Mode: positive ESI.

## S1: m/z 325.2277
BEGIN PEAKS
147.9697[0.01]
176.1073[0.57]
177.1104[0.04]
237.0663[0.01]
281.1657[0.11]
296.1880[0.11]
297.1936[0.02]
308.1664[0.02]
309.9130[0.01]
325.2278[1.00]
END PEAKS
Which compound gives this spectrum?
The ion is C21H29N2O+. (p = 1.00). Elutes at 5.9 min.
Peak formulas, by exact mass: 325.2278: C21H29N2O+ precursor; 281.1657: C18H21N2O+ (loss of C3H8); 176.1073: C11H14NO+ (loss of C10H15N)

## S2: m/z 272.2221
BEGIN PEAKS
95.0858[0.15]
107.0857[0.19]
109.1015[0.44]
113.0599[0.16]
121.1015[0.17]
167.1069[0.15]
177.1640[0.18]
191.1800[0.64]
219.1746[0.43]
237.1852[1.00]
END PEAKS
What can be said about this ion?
The ion is C15H30NO3+. (p = 1.00). Elutes at 4.8 min.
Peak formulas, by exact mass: 237.1852: C15H25O2+ (loss of H2O + NH3); 219.1746: C15H23O+ (loss of 2 H2O + NH3); 191.1800: C14H23+ (loss of CH7NO3); 177.1640: C13H21+ (loss of C2H9NO3); 121.1015: C9H13+ (loss of C6H17NO3); 113.0599: C6H9O2+ (loss of C9H21NO); 109.1015: C8H13+ (loss of C7H17NO3); 107.0857: C8H11+ (loss of C7H19NO3); 95.0858: C7H11+ (loss of C8H19NO3)

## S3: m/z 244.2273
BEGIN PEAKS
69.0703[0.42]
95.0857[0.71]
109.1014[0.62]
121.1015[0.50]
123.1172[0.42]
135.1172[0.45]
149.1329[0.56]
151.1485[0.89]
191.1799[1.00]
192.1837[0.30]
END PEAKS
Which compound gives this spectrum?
The ion is C14H30NO2+. (p = 1.00). Elutes at 5.1 min.
Peak formulas, by exact mass: 191.1799: C14H23+ (loss of 2 H2O + NH3); 151.1485: C11H19+ (loss of C3H11NO2); 149.1329: C11H17+ (loss of C3H13NO2); 123.1172: C9H15+ (loss of C5H15NO2); 121.1015: C9H13+ (loss of C5H17NO2); 109.1014: C8H13+ (loss of C6H17NO2); 95.0857: C7H11+ (loss of C7H19NO2); 69.0703: C5H9+ (loss of C9H21NO2)

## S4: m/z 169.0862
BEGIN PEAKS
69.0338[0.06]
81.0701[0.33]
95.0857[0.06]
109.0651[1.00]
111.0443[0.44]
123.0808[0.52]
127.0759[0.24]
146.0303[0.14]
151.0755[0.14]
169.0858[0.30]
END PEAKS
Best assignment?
The ion is C9H13O3+. (p = 1.00). Elutes at 4.7 min.
Peak formulas, by exact mass: 169.0858: C9H13O3+ precursor; 151.0755: C9H11O2+ (loss of H2O); 127.0759: C7H11O2+ (loss of C2H2O); 111.0443: C6H7O2+ (loss of C3H6O); 109.0651: C7H9O+ (loss of C2H4O2); 95.0857: C7H11+ (loss of C2H2O3); 81.0701: C6H9+ (loss of C3H4O3); 69.0338: C4H5O+ (loss of C5H8O2)

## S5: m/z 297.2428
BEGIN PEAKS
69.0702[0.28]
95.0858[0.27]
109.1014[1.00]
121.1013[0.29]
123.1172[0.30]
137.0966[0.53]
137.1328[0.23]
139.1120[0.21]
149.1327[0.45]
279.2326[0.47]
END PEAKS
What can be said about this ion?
The ion is C18H33O3+. (p = 1.00). Elutes at 5.7 min.
Peak formulas, by exact mass: 279.2326: C18H31O2+ (loss of H2O); 149.1327: C11H17+ (loss of C7H16O3); 139.1120: C9H15O+ (loss of C9H18O2); 137.1328: C10H17+ (loss of C8H16O3); 137.0966: C9H13O+ (loss of C9H20O2); 123.1172: C9H15+ (loss of C9H18O3); 121.1013: C9H13+ (loss of C9H20O3); 109.1014: C8H13+ (loss of C10H20O3); 95.0858: C7H11+; 69.0702: C5H9+

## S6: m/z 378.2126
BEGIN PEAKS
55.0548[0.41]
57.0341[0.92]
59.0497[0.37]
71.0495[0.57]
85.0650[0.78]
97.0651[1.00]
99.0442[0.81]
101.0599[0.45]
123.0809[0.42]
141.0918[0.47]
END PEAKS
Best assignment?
The ion is C17H32NO8+. (p = 0.91). Elutes at 5.3 min.
Ranked candidates for C17H28O8 [M+NH4]+: C(OCC(COCC1CO1)(COCC1CO1)COCC1CO1)C1CO1 (0.23); other (0.77)
Peak formulas, by exact mass: 141.0918: C8H13O2+; 101.0599: C5H9O2+; 99.0442: C5H7O2+; 97.0651: C6H9O+; 85.0650: C5H9O+; 71.0495: C4H7O+; 59.0497: C3H7O+; 57.0341: C3H5O+; 55.0548: C4H7+

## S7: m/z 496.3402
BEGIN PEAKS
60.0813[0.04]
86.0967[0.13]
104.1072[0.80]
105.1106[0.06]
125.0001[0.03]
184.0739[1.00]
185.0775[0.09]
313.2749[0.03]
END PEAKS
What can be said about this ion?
[M+H]+ of LPC 16:0, C24H50NO7P (rule-based lipid annotation). Elutes at 5.7 min.
Peak formulas, by exact mass: 184.0739: C5H15NO4P+; 104.1072: C5H14NO+; 86.0967: C5H12N+; 60.0813: C3H10N+

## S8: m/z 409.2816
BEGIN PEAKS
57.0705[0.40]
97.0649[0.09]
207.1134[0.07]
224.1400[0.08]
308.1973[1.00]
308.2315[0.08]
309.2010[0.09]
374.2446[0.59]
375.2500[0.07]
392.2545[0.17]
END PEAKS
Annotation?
Best ion formula, uncertain: C21H37N4O4+. (p = 0.57). Elutes at 5.4 min.
Peak formulas, by exact mass: 392.2545: C21H34N3O4+ (loss of NH3); 374.2446: C21H32N3O3+ (loss of H2O + NH3); 308.1973: C16H26N3O3+ (loss of C5H11NO); 224.1400: C11H18N3O2+ (loss of C10H19NO2); 207.1134: C11H15N2O2+; 97.0649: C6H9O+; 57.0705: C4H9+

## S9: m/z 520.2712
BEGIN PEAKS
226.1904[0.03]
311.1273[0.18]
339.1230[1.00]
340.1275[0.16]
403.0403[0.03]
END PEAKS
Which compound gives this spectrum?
No confident match or formula. Elutes at 6.0 min.

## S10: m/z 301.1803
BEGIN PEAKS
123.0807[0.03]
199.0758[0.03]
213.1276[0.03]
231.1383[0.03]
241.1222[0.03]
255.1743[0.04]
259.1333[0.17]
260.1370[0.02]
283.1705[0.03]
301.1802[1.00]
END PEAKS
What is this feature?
The ion is C19H25O3+. (p = 1.00). Elutes at 5.6 min.
Peak formulas, by exact mass: 301.1802: C19H25O3+ precursor; 283.1705: C19H23O2+ (loss of H2O); 259.1333: C16H19O3+ (loss of C3H6); 255.1743: C18H23O+ (loss of CH2O2); 241.1222: C16H17O2+ (loss of C3H8O); 231.1383: C15H19O2+ (loss of C4H6O); 213.1276: C15H17O+ (loss of C4H8O2); 199.0758: C13H11O2+ (loss of C6H14O)

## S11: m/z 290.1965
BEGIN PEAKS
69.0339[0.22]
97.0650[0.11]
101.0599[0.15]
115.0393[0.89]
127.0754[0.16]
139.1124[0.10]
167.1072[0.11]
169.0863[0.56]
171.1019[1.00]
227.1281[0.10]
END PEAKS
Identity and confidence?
C14H28NO5+; most likely C14H24O5 as [M+NH4]+. No structure assigned. (p = 0.97). Elutes at 5.3 min.
Peak formulas, by exact mass: 227.1281: C12H19O4+ (loss of C2H9NO); 171.1019: C9H15O3+ (loss of C5H13NO2); 139.1124: C9H15O+ (loss of C5H13NO4); 127.0754: C7H11O2+ (loss of C7H17NO3); 115.0393: C5H7O3+ (loss of C9H21NO2); 101.0599: C5H9O2+ (loss of C9H19NO3); 97.0650: C6H9O+ (loss of C8H19NO4); 69.0339: C4H5O+

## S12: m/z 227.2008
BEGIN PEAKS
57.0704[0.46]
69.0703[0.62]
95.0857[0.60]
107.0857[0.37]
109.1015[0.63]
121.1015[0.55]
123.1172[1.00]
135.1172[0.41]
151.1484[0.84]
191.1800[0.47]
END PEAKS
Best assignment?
The ion is C14H27O2+. (p = 1.00). Elutes at 5.2 min.
Peak formulas, by exact mass: 191.1800: C14H23+ (loss of 2 H2O); 151.1484: C11H19+ (loss of C3H8O2); 123.1172: C9H15+ (loss of C5H12O2); 121.1015: C9H13+ (loss of C5H14O2); 109.1015: C8H13+ (loss of C6H14O2); 107.0857: C8H11+ (loss of C6H16O2); 95.0857: C7H11+ (loss of C7H16O2); 69.0703: C5H9+ (loss of C9H18O2); 57.0704: C4H9+ (loss of C10H18O2)

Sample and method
Source: Homo sapiens
MS platform: Q Exactive
Preparation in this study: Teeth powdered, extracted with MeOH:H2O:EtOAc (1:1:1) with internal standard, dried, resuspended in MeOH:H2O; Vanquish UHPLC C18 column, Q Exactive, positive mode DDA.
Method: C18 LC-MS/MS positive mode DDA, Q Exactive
Material: tooth crown (enamel and dentin)
Treatment: hydrogen peroxide bleaching
Data set: phase 3 300 human teeth samples
